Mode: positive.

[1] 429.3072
69.0728 (int. 5); 86.0973 (int. 100) [C5H12N+]; 124.0692 (int. 2); 132.0979 (int. 3); 157.1336 (int. 78) [C8H17N2O+]; 163.0367 (int. 3); 167.0790 (int. 3); 185.1270 (int. 58); 199.1068 (int. 2); 199.1797 (int. 9) [C11H23N2O+]; 227.1670 (int. 3); 245.1848 (int. 81) [C12H25N2O3+]; 253.1915 (int. 6) [C14H25N2O2+]; 298.2142 (int. 23); 368.2483 (int. 4); 378.9959 (int. 2); 383.1776 (int. 2); 411.1541 (int. 6); 411.3072 (int. 2)
Ion C21H41N4O5+, likely [M+H]+ of C21H40N4O5; structure open. Retention time: 13.8 min.
Candidates for C21H40N4O5 [M+H]+, with the chance of each: CC(C)CC(NC(=O)C(CC(C)C)NC(=O)C(CC(C)C)NC(=O)C(C)N)C(=O)O (in silico) (0.09) | CCC(C)C(NC(=O)C(CC(C)C)NC(=O)C(CC(C)C)NC(=O)C(C)N)C(=O)O (in silico) (0.03) | not listed (0.88)

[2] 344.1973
55.0559 (int. 2); 72.0836 (int. 8); 85.0436 (int. 3); 86.0981 (int. 16); 98.0505 (int. 3); 113.1072 (int. 6) [C6H13N2+]; 115.0499 (int. 4); 117.0578 (int. 4); 130.0650 (int. 6) [C9H8N+]; 131.0797 (int. 3); 141.1008 (int. 15); 142.0651 (int. 5) [C10H8N+]; 143.0728 (int. 46) [C10H9N+•]; 144.0815 (int. 12) [C10H10N+]; 154.0672 (int. 3); 155.0738 (int. 4); 156.0777 (int. 4) [C6H10N3O2+]; 157.0871 (int. 3); 158.0961 (int. 100) [C11H12N+]; 167.0737 (int. 14) [C12H9N+•]; 168.0802 (int. 27) [C12H10N+]; 169.0844 (int. 3); 169.0995 (int. 2); 170.0604 (int. 5) [C11H8NO+]; 170.0989 (int. 15); 184.0713 (int. 8) [C7H10N3O3+]; 185.1079 (int. 8) [C12H13N2+]; 185.1627 (int. 17); 187.1160 (int. 4); 196.0754 (int. 11) [C13H10NO+]; 213.1588 (int. 9) [C11H21N2O2+]; 231.1719 (int. 3); 301.1478 (int. 3); 327.0789 (int. 5); 327.1790 (int. 8); 344.1993 (int. 8) [precursor]
Ion C19H26N3O3+, likely [M+H]+ of C19H25N3O3; structure open. Retention time: 13.8 min.
Candidates for C19H25N3O3 [M+H]+, with the chance of each: CC(C)CC(NC(=O)C1Cc2c([nH]c3ccccc23)C(C)N1)C(=O)O (in silico) (0.08) | CCC(C)C(NC(=O)C1Cc2c([nH]c3ccccc23)C(C)N1)C(=O)O (in silico) (0.05) | not listed (0.87)

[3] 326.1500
70.0675 (int. 2); 103.0535 (int. 3); 128.0472 (int. 5); 130.0651 (int. 100) [C9H8N+]; 132.0815 (int. 3); 142.0670 (int. 4); 153.0694 (int. 3); 166.1110 (int. 4); 170.0580 (int. 13); 182.0732 (int. 4); 183.0924 (int. 10) [C12H11N2+]; 194.0663 (int. 2); 280.1323 (int. 3); 280.1484 (int. 2); 284.1393 (int. 53) [C16H18N3O2+ loss of C2H2O]; 308.1414 (int. 7) [C18H18N3O2+ loss of H2O]
Ion C18H20N3O3+, likely [M+H]+ of C18H19N3O3; structure open. Retention time: 13.8 min.

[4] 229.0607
51.0267 (int. 2); 75.0240 (int. 5); 77.0403 (int. 9); 101.0389 (int. 16) [C8H5+]; 128.0495 (int. 72) [C9H6N+]; 153.0443 (int. 2); 155.0606 (int. 100) [C10H7N2+ loss of C2H2O3]; 156.0448 (int. 53) [C10H6NO+ loss of C2H3NO2]; 183.0561 (int. 90) [C11H7N2O+ loss of CH2O2]; 201.0653 (int. 10) [C11H9N2O2+ loss of CO]; 211.0515 (int. 29) [C12H7N2O2+ loss of H2O]
The ion is C12H9N2O3+. Retention time: 13.9 min.

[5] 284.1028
140.0497 (int. 41) [C10H6N+]; 166.0516 (int. 5); 167.0608 (int. 100) [C11H7N2+]; 185.0718 (int. 5) [C11H9N2O+ loss of C4H5NO2]; 195.0560 (int. 18) [C12H7N2O+ loss of C3H7NO2]; 213.0635 (int. 10); 238.1164 (int. 4)
Ion C15H14N3O3+, likely [M+H]+ of C15H13N3O3; structure open. Retention time: 13.9 min.
Candidates for C15H13N3O3 [M+H]+, with the chance of each: 2-(9H-pyrido[3,4-b]indole-3-carbonylamino)propanoic acid, CC(NC(=O)c1cc2c(cn1)[nH]c1ccccc12)C(=O)O (0.48) | not listed (0.52)

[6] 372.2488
55.0602 (int. 4); 69.0705 (int. 10) [C5H9+]; 72.0826 (int. 20); 73.0480 (int. 9); 74.0511 (int. 6); 86.0976 (int. 100) [C5H12N+]; 114.0929 (int. 16); 133.0155 (int. 3); 142.0877 (int. 8); 147.0618 (int. 2); 178.9657 (int. 4); 180.0972 (int. 2); 193.0003 (int. 2); 207.0338 (int. 6); 213.1619 (int. 3); 222.9320 (int. 4); 223.9345 (int. 3); 227.1693 (int. 4); 231.1721 (int. 46) [C11H23N2O3+]; 248.9912 (int. 3); 249.0015 (int. 2); 249.9865 (int. 9); 250.9675 (int. 9); 251.9709 (int. 24); 255.1712 (int. 10) [C13H23N2O3+]; 257.1057 (int. 2); 266.9865 (int. 2); 266.9983 (int. 14); 267.9963 (int. 34); 282.0465 (int. 8); 282.0601 (int. 6); 308.1787 (int. 2); 316.9825 (int. 3); 326.1346 (int. 5); 354.1398 (int. 2); 356.0736 (int. 19)
Ion C18H34N3O5+, likely [M+H]+ of C18H33N3O5; structure open. Retention time: 13.9 min.

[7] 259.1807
70.0670 (int. 6); 72.0822 (int. 9); 77.0419 (int. 4); 83.0463 (int. 4); 91.0544 (int. 18) [C7H7+]; 110.0638 (int. 5); 127.0509 (int. 14); 128.0600 (int. 31); 130.0784 (int. 8); 141.0731 (int. 6); 143.0855 (int. 31) [C11H11+]; 145.1014 (int. 7) [C11H13+]; 155.0831 (int. 3); 156.0830 (int. 8); 157.0684 (int. 3); 157.0922 (int. 9); 158.0098 (int. 5); 158.0994 (int. 3); 170.0961 (int. 3); 171.0818 (int. 19) [C12H11O+ loss of C4H12N2]; 172.0740 (int. 5); 172.1111 (int. 17) [C12H14N+ loss of C4H9NO]; 188.1073 (int. 16) [C12H14NO+ loss of C4H9N]; 189.1290 (int. 5) [C13H17O+ loss of C3H6N2]; 196.0392 (int. 3); 200.1069 (int. 100) [C13H14NO+ loss of C3H9N]; 224.1436 (int. 19) [C16H18N+ loss of H2O + NH3]; 241.1431 (int. 6); 242.1514 (int. 82); 259.1826 (int. 12) [precursor]
Ion C16H23N2O+, likely [M+H]+ of C16H22N2O; structure open. Retention time: 13.9 min.

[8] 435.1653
79.0570 (int. 5); 107.0513 (int. 9); 127.0541 (int. 5) [C10H7+]; 145.0641 (int. 6) [C10H9O+]; 153.0554 (int. 12) [C8H9O3+]; 161.0606 (int. 6) [C10H9O2+]; 167.0701 (int. 84) [C9H11O3+]; 173.0598 (int. 6) [C11H9O2+]; 181.0497 (int. 100) [C9H9O4+]; 187.0745 (int. 10) [C12H11O2+]; 190.0612 (int. 4); 201.0542 (int. 16) [C12H9O3+]; 205.0824 (int. 12); 207.0854 (int. 4) [C8H15O6+]; 217.0871 (int. 5) [C13H13O3+]; 218.0612 (int. 9); 219.0712 (int. 10); 221.0794 (int. 12); 233.0799 (int. 57) [C13H13O4+]; 235.0954 (int. 14) [C13H15O4+]; 245.0781 (int. 6); 251.0898 (int. 10); 263.0918 (int. 11) [C14H15O5+]; 280.0771 (int. 4); 307.0944 (int. 7); 323.0925 (int. 5) [C19H15O5+]; 331.0757 (int. 5); 355.1182 (int. 12) [C20H19O6+ loss of C2H8O3]; 367.1241 (int. 6); 372.1289 (int. 4); 381.1302 (int. 5); 384.1151 (int. 7); 387.1418 (int. 17) [C21H23O7+ loss of CH4O2]; 399.1486 (int. 8); 417.1570 (int. 66) [C22H25O8+ loss of H2O]; 435.1689 (int. 5) [precursor]
Ion C22H27O9+, likely [M+H]+ of C22H26O9; structure open. Class: Furanoid lignans. Retention time: 13.9 min.
Candidates for C22H26O9 [M+H]+, with the chance of each: Ciwujiatone, COc1cc(C(=O)C2COC(c3cc(OC)c(O)c(OC)c3)C2CO)cc(OC)c1O (0.45) | COc1cc(C2OCC3C2COC3(O)c2cc(OC)c(O)c(OC)c2)cc(OC)c1O (in silico) (0.03) | not listed (0.52)

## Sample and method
Source given for the study: vinegar
MS platform: Agilent 5977B,  TripleTOF5600
Material: commercial vinegar
Dataset: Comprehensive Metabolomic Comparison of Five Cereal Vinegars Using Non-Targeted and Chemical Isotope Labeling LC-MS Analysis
